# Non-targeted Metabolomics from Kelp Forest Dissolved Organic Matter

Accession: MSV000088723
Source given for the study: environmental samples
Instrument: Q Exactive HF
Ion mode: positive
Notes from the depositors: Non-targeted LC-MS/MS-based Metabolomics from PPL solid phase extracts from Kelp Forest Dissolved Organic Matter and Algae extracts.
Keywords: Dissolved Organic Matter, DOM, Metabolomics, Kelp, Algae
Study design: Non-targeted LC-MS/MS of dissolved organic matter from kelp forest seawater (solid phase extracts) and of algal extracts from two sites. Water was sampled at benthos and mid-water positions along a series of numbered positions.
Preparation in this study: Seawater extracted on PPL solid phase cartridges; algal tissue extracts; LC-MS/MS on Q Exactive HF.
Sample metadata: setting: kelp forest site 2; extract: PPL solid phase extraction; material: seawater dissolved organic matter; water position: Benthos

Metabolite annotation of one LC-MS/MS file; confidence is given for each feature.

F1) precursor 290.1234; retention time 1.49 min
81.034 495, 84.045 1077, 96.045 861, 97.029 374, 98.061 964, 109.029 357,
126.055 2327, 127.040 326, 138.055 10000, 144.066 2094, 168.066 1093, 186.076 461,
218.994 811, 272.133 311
The ion is C12H20NO7+. Likely class: Organooxygen compounds.
Annotated peaks: 81.034: C5H5O+ | 84.045: C4H6NO+ | 96.045: C5H6NO+ | 98.061: C5H8NO+ | 126.055: C6H8NO2+ | 138.055: C7H8NO2+ | 144.066: C6H10NO3+ | 168.066: C8H10NO3+ | 186.076: C8H12NO4+

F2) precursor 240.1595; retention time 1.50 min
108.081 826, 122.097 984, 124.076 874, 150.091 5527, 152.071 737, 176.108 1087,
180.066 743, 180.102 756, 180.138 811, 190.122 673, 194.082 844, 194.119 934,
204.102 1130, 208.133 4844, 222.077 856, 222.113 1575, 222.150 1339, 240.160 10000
The ion is C13H22NO3+.
Annotated peaks: 108.081: C7H10N+ | 122.097: C8H12N+ | 124.076: C7H10NO+ | 150.091: C9H12NO+ loss of C4H10O2 | 152.071: C8H10NO2+ loss of C5H12O | 176.108: C11H14NO+ loss of C2H8O2 | 180.102: C10H14NO2+ loss of C3H8O | 180.138: C11H18NO+ loss of C2H4O2 | 190.122: C12H16NO+ loss of CH6O2 | 194.119: C11H16NO2+ loss of C2H6O | 208.133: C12H18NO2+ loss of CH4O | 222.150: C13H20NO2+ loss of H2O | 240.160: C13H22NO3+ (precursor)

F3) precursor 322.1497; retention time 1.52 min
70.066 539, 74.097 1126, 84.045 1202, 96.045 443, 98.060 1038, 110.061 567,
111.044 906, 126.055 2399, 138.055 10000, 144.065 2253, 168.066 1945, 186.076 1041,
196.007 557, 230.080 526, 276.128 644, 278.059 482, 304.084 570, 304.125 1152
C13H24NO8+; most likely C13H23NO8 as [M+H]+. No structure assigned. Likely class: Organooxygen compounds.
Possible structures for C13H23NO8 [M+H]+ (probability): COC(=O)C(C)OC1C(O)C(CO)OC(OC)C1NC(C)=O, p=0.30 | CC(=O)NC1C(OCCCCC(=O)O)OC(CO)C(O)C1O, p=0.03 | other, p=0.67
Annotated peaks: 70.066: C4H8N+ | 74.097: C4H12N+ | 84.045: C4H6NO+ | 96.045: C5H6NO+ | 98.060: C5H8NO+ | 110.061: C6H8NO+ | 111.044: C6H7O2+ | 126.055: C6H8NO2+ | 138.055: C7H8NO2+ | 144.065: C6H10NO3+ | 168.066: C8H10NO3+ | 186.076: C8H12NO4+
